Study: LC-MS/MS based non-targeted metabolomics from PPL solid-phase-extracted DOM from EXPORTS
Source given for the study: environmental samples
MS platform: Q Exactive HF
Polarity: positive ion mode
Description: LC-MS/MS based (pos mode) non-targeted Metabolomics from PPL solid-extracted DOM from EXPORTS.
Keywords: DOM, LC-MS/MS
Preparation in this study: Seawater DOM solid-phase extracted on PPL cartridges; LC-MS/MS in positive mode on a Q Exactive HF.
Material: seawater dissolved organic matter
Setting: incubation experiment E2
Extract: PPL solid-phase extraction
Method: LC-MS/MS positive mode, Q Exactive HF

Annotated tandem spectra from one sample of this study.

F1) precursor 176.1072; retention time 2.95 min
79.0548 46 C6H7+ (C5H7NO lost)
81.0704 17 C6H9+ (C5H5NO lost)
96.0449 14 C5H6NO+ (C6H8 lost)
98.0606 27 C5H8NO+ (C6H6 lost)
108.0447 11 C6H6NO+ (C5H8 lost)
110.0604 22 C6H8NO+ (C5H6 lost)
121.0650 14 C8H9O+ (C3H5N lost)
131.0860 33 C10H11+ (CH3NO lost)
134.0965 88 C9H12N+ (C2H2O lost)
176.1068 100 precursor
What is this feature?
Composition C11H14NO+; not identified further. Confidence 1.00.

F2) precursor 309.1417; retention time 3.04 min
147.0807 11 C10H11O+ (C3H11N2NaO4 lost)
157.1008 11 C12H13+ (CH9N2NaO5 lost)
189.0909 13 C12H13O2+ (CH9N2NaO3 lost)
203.1075 10
217.0851 11 C11H14NaO3+ (C2H8N2O2 lost)
245.1189 10
263.1366 90 C12H20N2NaO3+ (CH2O2 lost)
282.1320 18 C12H21NNaO5+ (HCN lost)
291.1316 14 C13H20N2NaO4+ (H2O lost)
309.1427 100 precursor
Annotation?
Composition C13H22N2NaO5+; not identified further. This ion alone may not settle the call. Confidence 0.96.

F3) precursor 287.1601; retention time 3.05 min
69.0705 9 C5H9+
96.0812 32 C6H10N+ (C7H13NO5 lost)
100.0761 7 C5H10NO+ (C8H13NO4 lost)
114.0916 100 C6H12NO+ (C7H11NO4 lost)
142.0865 12 C7H12NO2+ (C6H11NO3 lost)
142.1227 6 C8H16NO+ (C5H7NO4 lost)
178.1228 6 C11H16NO+ (C2H7NO4 lost)
206.1177 12 C12H16NO2+ (CH7NO3 lost)
224.1282 13 C12H18NO3+ (CH5NO2 lost)
241.1543 6
Annotation?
Composition C13H23N2O5+; not identified further. Confidence 0.99.

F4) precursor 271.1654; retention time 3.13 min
100.0761 6 C5H10NO+ (C8H13NO3 lost)
111.0445 5 C6H7O2+ (C7H16N2O2 lost)
114.0917 21 C6H12NO+ (C7H11NO3 lost)
126.0916 100 C7H12NO+ (C6H11NO3 lost)
128.0710 6 C6H10NO2+ (C7H13NO2 lost)
132.1021 4 C6H14NO2+ (C7H9NO2 lost)
226.1440 11 C12H20NO3+ (CH3NO lost)
254.1393 4 C13H20NO4+ (NH3 lost)
What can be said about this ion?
Composition C13H23N2O4+; not identified further. Confidence 0.99.

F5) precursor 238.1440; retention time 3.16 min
55.0550 8 C4H7+ (C9H13NO3 lost)
67.0549 32 C5H7+ (C8H13NO3 lost)
83.0498 6 C5H7O+ (C8H13NO2 lost)
93.0704 20 C7H9+ (C6H11NO3 lost)
110.0969 14 C7H12N+ (C6H8O3 lost)
111.0445 7 C6H7O2+ (C7H13NO lost)
111.0809 32 C7H11O+ (C6H9NO2 lost)
128.1073 36 C7H14NO+ (C6H6O2 lost)
210.1490 100 C12H20NO2+ (CO lost)
238.1438 24 precursor
Identity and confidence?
Composition C13H20NO3+; not identified further. Confidence 0.99.

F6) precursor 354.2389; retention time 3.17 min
74.0970 16 C4H12N+
100.0761 13 C5H10NO+
100.1125 22 C6H14N+
111.0445 15 C6H7O2+
114.0917 15 C6H12NO+
128.0708 27 C6H10NO2+
182.1540 40 C11H20NO+ (C7H12N2O3 lost)
209.1649 13 C12H21N2O+ (C6H11NO3 lost)
210.1490 100 C12H20NO2+ (C6H12N2O2 lost)
227.1756 14 C12H23N2O2+ (C6H9NO2 lost)
Which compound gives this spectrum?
Composition C18H32N3O4+; not identified further. Confidence 0.99.

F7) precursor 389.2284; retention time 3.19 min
74.0971 5 C4H12N+
96.0813 6 C6H10N+
114.0917 100 C6H12NO+
132.1021 10 C6H14NO2+
194.1176 5 C11H16NO2+ (C7H17NO5 lost)
228.1596 20 C12H22NO3+ (C6H11NO4 lost)
240.1229 5 C12H18NO4+ (C6H15NO3 lost)
245.1860 11 C12H25N2O3+ (C6H8O4 lost)
371.2170 9
Which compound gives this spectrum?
C18H33N2O7+; most likely C18H32N2O7 as [M+H]+. No structure assigned. Confidence 0.90.

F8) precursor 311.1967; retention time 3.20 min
59.0499 5 C3H7O+
84.0450 22 C4H6NO+
96.0449 22 C5H6NO+
114.0917 36 C6H12NO+ (C10H15NO3 lost)
132.1022 8 C6H14NO2+ (C10H13NO2 lost)
152.1072 74 C9H14NO+ (C7H13NO3 lost)
162.0915 24 C10H12NO+ (C6H15NO3 lost)
179.1183 15 C10H15N2O+ (C6H12O3 lost)
180.1020 100 C10H14NO2+ (C6H13NO2 lost)
311.1982 8 precursor
Which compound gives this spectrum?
Composition C16H27N2O4+; not identified further. Confidence 0.91.

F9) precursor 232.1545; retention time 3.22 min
57.0706 19 C4H9+ (C7H13NO4 lost)
84.0813 54 C5H10N+ (C6H12O4 lost)
85.0653 81 C5H9O+ (C6H13NO3 lost)
102.0918 79 C5H12NO+ (C6H10O3 lost)
148.0969 100 C6H14NO3+ (C5H8O lost)
186.1491 34
232.1524 4 precursor
What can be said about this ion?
Level 3: related to the [M+H]+ ion of Thr-C5:0, CCCCC(=O)NC(C(=O)O)C(C)O, with +C2H4 (+28.0313 Da). (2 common, 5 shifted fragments) That gives C11H21NO4 ([M+H]+). The scaffold is a hypothesis.

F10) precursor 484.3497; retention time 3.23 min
74.0971 12 C4H12N+
96.0813 11 C6H10N+
114.0917 100 C6H12NO+
128.0709 11 C6H10NO2+
131.1181 8 C6H15N2O+
227.1755 50 C12H23N2O2+
244.2027 9 C12H26N3O2+
340.2596 49 C18H34N3O3+ (C6H12N2O2 lost)
357.2862 10 C18H37N4O3+ (C6H9NO2 lost)
467.3240 10 C24H43N4O5+ (NH3 lost)
Best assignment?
C24H46N5O5+; most likely C24H45N5O5 as [M+H]+. No structure assigned. Confidence 0.92.
Candidates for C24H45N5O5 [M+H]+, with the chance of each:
  0.19 NC(=O)CCCCCNC(=O)CCCCCNC(=O)CCCCCNC(=O)CCCCC(N)=O (in silico)
  0.81 none of these

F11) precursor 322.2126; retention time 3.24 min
69.0706 20 C5H9+
74.0971 6 C4H12N+
96.0450 16 C5H6NO+
114.0917 32 C6H12NO+
164.1068 11 C10H14NO+ (C7H14N2O2 lost)
191.1183 20 C11H15N2O+ (C6H13NO2 lost)
192.1020 100 C11H14NO2+ (C6H14N2O lost)
217.8853 7
227.1763 7 C12H23N2O2+ (C5H5NO lost)
304.1191 6
Best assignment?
Composition C17H28N3O3+; not identified further. Confidence 0.98.

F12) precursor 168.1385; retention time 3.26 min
55.0549 5 C4H7+ (C6H11NO lost)
69.0705 34 C5H9+ (C5H9NO lost)
70.0658 7 C4H8N+ (C6H10O lost)
86.0970 15 C5H12N+ (C5H6O lost)
100.0761 7 C5H10NO+ (C5H8 lost)
112.0761 10 C6H10NO+ (C4H8 lost)
116.9665 22
139.9824 17
144.9614 6
168.1384 100 precursor
Which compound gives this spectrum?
Composition C10H18NO+; not identified further. Confidence 1.00.
